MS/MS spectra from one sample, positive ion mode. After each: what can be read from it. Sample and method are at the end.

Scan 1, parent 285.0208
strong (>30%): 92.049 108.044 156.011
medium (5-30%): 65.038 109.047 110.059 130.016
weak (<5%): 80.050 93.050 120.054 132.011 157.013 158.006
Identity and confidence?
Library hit: Sulfachloropyridazine; C10H9ClN4O2S; [M+H]+; n1nc(NS(=O)(=O)c2ccc(N)cc2)ccc1Cl. Belongs to Benzenoids > Benzene and substituted derivatives. Observed at 2.8 min.
Peak assignments: 156.011 = C6H6NO2S+; 130.016 = C4H5ClN3+; 120.054 = C6H6N3+; 110.059 = C6H8NO+; 108.044 = C6H6NO+; 92.049 = C6H6N+; 80.050 = C5H6N+; 65.038 = C5H5+

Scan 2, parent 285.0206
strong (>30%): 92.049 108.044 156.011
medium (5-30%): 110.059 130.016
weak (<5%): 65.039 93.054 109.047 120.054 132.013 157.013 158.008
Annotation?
C10H9ClN4O2S, seen as [M+H]+. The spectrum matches Sulfachloropyridazine, Nc1ccc(S(=O)(=O)Nc2ccc(Cl)nn2)cc1 (MSI level 2). Observed at 2.8 min.
Peak assignments: 156.011 = C6H6NO2S+; 130.016 = C4H5ClN3+; 110.059 = C6H8NO+; 108.044 = C6H6NO+; 92.049 = C6H6N+; 65.039 = C5H5+

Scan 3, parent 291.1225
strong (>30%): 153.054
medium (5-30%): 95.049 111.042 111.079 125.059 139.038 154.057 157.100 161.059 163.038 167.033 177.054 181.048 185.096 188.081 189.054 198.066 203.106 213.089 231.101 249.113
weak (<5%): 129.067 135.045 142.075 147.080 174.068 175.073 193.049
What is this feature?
C16H19O5+; most likely C16H18O5 as [M+H]+. No structure assigned. Observed at 2.8 min.
Peak assignments: 231.101 = C14H15O3+; 213.089 = C14H13O2+; 203.106 = C13H15O2+; 193.049 = C10H9O4+; 189.054 = C11H9O3+; 185.096 = C13H13O+; 181.048 = C9H9O4+; 177.054 = C10H9O3+; 167.033 = C8H7O4+; 163.038 = C9H7O3+; 161.059 = C10H9O2+; 157.100 = C12H13+; 153.054 = C8H9O3+; 147.080 = C10H11O+; 139.038 = C7H7O3+; 135.045 = C8H7O2+; 125.059 = C7H9O2+; 111.042 = C6H7O2+; 95.049 = C6H7O+

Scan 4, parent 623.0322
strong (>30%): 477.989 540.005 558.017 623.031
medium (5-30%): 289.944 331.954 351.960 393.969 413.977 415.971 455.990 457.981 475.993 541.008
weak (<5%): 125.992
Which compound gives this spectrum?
No confident match or formula. Observed at 3.2 min.

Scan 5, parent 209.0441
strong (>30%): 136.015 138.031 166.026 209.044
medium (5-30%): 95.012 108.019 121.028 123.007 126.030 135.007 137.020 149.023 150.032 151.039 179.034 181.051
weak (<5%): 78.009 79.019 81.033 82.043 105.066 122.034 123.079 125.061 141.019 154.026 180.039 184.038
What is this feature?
Composition C10H9O5+; not identified further. Observed at 3.7 min.
Peak assignments: 209.044 = precursor; 179.034 = C9H7O4+; 151.039 = C8H7O3+; 149.023 = C8H5O3+; 141.019 = C6H5O4+; 121.028 = C7H5O2+; 95.012 = C5H3O2+; 79.019 = C5H3O+

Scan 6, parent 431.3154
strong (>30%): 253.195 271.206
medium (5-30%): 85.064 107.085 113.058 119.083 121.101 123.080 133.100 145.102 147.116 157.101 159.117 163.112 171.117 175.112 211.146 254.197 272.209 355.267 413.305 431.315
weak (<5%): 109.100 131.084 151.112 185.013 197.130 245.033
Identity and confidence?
Level 3: related to the [M+H]+ ion of diosgenin, CC1CCC2(OC1)OC1CC3C4CC=C5CC(O)CCC5(C)C4CCC3(C)C1C2C, with +O (+15.9949 Da). 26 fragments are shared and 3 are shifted. Ion C27H43O4+, neutral C27H42O4. Most simply an extra oxygen (hydroxylated or oxidized form), position undetermined. The formula is firmer than the structure. Observed at 3.8 min.
Peak assignments: 431.315 = precursor; 271.206 = C19H27O+; 253.195 = C19H25+; 211.146 = C16H19+; 175.112 = C12H15O+; 171.117 = C13H15+; 163.112 = C11H15O+; 159.117 = C12H15+; 157.101 = C12H13+; 151.112 = C10H15O+; 147.116 = C11H15+; 133.100 = C10H13+; 131.084 = C10H11+; 121.101 = C9H13+; 109.100 = C8H13+; 107.085 = C8H11+

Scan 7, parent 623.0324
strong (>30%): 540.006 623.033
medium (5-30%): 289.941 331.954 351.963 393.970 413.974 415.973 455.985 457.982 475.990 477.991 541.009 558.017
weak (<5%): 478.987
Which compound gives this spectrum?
No confident match or formula. Observed at 3.8 min.

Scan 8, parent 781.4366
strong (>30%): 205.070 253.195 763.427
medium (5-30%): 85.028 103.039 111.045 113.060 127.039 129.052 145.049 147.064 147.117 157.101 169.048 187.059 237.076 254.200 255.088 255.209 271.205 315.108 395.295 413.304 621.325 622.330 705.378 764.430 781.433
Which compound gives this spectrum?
C41H65O14+; most likely C41H64O14 as [M+H]+. No structure assigned. Likely class: Steroids and steroid derivatives. Observed at 4.1 min.
Peak assignments: 781.433 = precursor; 763.427 = C41H63O13+; 705.378 = C38H57O12+; 621.325 = C33H49O11+; 413.304 = C27H41O3+; 395.295 = C27H39O2+; 315.108 = C14H19O8+; 271.205 = C19H27O+; 255.209 = C19H27+; 253.195 = C19H25+; 237.076 = C12H13O5+; 205.070 = C8H13O6+; 187.059 = C8H11O5+; 169.048 = C8H9O4+; 157.101 = C12H13+; 147.117 = C11H15+; 147.064 = C6H11O4+; 145.049 = C6H9O4+; 127.039 = C6H7O3+; 113.060 = C6H9O2+; 111.045 = C6H7O2+; 103.039 = C4H7O3+; 85.028 = C4H5O2+

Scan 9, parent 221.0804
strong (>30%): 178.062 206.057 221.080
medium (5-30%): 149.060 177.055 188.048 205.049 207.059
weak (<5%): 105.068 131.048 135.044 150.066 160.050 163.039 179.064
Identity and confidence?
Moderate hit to Eugenitin, COc1cc2oc(C)cc(=O)c2c(O)c1C; C12H12O4 as [M+H]+. The formula is firmer than the structure. Class: Benzopyrans. Observed at 4.4 min.
Peak assignments: 221.080 = precursor; 205.049 = C11H9O4+; 177.055 = C10H9O3+; 149.060 = C9H9O2+

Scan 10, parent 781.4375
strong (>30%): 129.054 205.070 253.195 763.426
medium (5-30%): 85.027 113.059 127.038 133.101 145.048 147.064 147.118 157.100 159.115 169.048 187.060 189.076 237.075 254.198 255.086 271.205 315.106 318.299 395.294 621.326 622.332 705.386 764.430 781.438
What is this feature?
C41H65O14+; most likely C41H64O14 as [M+H]+. No structure assigned. Likely class: Steroids and steroid derivatives. Observed at 4.4 min.
Peak assignments: 781.438 = precursor; 763.426 = C41H63O13+; 705.386 = C38H57O12+; 621.326 = C33H49O11+; 395.294 = C27H39O2+; 315.106 = C14H19O8+; 271.205 = C19H27O+; 255.086 = C12H15O6+; 253.195 = C19H25+; 237.075 = C12H13O5+; 205.070 = C8H13O6+; 189.076 = C8H13O5+; 187.060 = C8H11O5+; 169.048 = C8H9O4+; 157.100 = C12H13+; 147.064 = C6H11O4+; 145.048 = C6H9O4+; 133.101 = C10H13+; 129.054 = C6H9O3+; 127.038 = C6H7O3+; 113.059 = C6H9O2+; 85.027 = C4H5O2+

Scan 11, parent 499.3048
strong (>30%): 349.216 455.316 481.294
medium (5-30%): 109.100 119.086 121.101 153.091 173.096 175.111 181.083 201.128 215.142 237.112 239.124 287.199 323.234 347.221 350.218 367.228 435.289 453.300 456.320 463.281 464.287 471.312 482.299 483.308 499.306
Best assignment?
Composition C30H43O6+; not identified further. Observed at 4.5 min.
Peak assignments: 499.306 = precursor; 481.294 = C30H41O5+; 471.312 = C29H43O5+; 463.281 = C30H39O4+; 455.316 = C29H43O4+; 453.300 = C29H41O4+; 435.289 = C29H39O3+; 367.228 = C24H31O3+; 349.216 = C24H29O2+; 347.221 = C21H31O4+; 323.234 = C23H31O+; 287.199 = C19H27O2+; 237.112 = C13H17O4+; 215.142 = C15H19O+; 175.111 = C12H15O+; 173.096 = C12H13O+; 153.091 = C9H13O2+; 121.101 = C9H13+; 119.086 = C9H11+; 109.100 = C8H13+

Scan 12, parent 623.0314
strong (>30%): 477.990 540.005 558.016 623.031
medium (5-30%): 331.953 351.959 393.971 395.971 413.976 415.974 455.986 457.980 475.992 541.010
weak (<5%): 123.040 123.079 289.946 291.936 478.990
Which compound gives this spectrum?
Unassigned. Observed at 4.6 min.

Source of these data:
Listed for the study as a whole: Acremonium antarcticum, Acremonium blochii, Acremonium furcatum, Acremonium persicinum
Instrument: impact HD
Preparation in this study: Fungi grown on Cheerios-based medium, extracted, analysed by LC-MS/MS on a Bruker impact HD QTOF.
Method: LC-MS/MS, Bruker impact HD
Medium: Cheerios-based medium
Study: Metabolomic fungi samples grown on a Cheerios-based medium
